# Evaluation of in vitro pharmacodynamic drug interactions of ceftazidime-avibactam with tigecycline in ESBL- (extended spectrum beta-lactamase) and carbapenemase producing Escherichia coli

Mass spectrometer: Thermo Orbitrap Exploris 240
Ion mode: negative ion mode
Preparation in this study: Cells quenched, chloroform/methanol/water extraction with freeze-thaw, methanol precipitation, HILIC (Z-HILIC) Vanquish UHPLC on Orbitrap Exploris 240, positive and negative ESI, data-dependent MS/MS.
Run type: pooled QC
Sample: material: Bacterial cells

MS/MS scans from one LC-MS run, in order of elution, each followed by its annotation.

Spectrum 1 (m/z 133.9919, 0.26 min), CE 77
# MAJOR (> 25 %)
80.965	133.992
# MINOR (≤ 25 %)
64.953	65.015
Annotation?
Likely formula C3H5NO3S ([M-H]-, ion C3H4NO3S-). Estimated probability 0.91.
Peak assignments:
- 80.965 = HO3S- (C3H3N lost)
- 133.992 = precursor
Candidates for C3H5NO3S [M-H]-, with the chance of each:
- 2-cyanoethanesulfonic acid, N#CCCS(=O)(=O)O, p=0.40
- other, p=0.60

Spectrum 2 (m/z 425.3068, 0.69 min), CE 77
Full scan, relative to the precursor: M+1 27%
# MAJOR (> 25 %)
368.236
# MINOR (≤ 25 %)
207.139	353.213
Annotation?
Likely formula C28H42O3 ([M-H]-, ion C28H41O3-). Estimated probability 0.81.
Peak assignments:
- 207.139 = C13H19O2-
- 353.213 = C23H29O3- (C5H12 lost)
- 368.236 = C24H32O3-•
Candidates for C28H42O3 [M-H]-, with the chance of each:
- CC(C)(C)c1cc(O)cc(C(C)(C)C)c1Oc1c(C(C)(C)C)cc(O)cc1C(C)(C)C, p=0.11
- CC(C)(C)c1cc(Oc2cc(C(C)(C)C)c(O)c(C(C)(C)C)c2)cc(C(C)(C)C)c1O, p=0.08
- CC(C)(C)c1cc(Oc2cc(C(C)(C)C)c(O)cc2C(C)(C)C)c(C(C)(C)C)cc1O, p=0.04
- 3,5-dibutyl-4-(2,6-dibutyl-4-hydroxyphenoxy)phenol, CCCCc1cc(O)cc(CCCC)c1Oc1c(CCCC)cc(O)cc1CCCC, p=0.04
- other, p=0.73

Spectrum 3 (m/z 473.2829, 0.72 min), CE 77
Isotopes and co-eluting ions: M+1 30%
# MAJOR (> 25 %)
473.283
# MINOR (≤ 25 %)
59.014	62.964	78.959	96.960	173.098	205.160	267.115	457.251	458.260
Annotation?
Likely formula C28H43O4P ([M-H]-, ion C28H42O4P-). Likely class: Organic phosphoric acids and derivatives. Estimated probability 0.96.
Peak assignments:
- 78.959 = O3P-
- 173.098 = C12H13O-
- 205.160 = C14H21O-
- 267.115 = C14H20O3P-
- 457.251 = C27H38O4P- (CH4 lost)
- 458.260 = C27H39O4P-•
- 473.283 = precursor
Candidates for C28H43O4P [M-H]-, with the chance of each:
- bis(2,4-ditert-butylphenyl) hydrogen phosphate, CC(C)(C)c1ccc(OP(=O)(O)Oc2ccc(C(C)(C)C)cc2C(C)(C)C)c(C(C)(C)C)c1, p=0.46
- bis(3,5-ditert-butyl-4-hydroxyphenyl)phosphinic acid, CC(C)(C)c1cc(P(=O)(O)c2cc(C(C)(C)C)c(O)c(C(C)(C)C)c2)cc(C(C)(C)C)c1O, p=0.09
- CC(C)(C)CC(C)(C)c1ccc(OP(=O)(O)Oc2ccc(C(C)(C)CC(C)(C)C)cc2)cc1, p=0.06
- bis(3,5-ditert-butylphenyl) hydrogen phosphate, CC(C)(C)c1cc(OP(=O)(O)Oc2cc(C(C)(C)C)cc(C(C)(C)C)c2)cc(C(C)(C)C)c1, p=0.03
- other, p=0.36
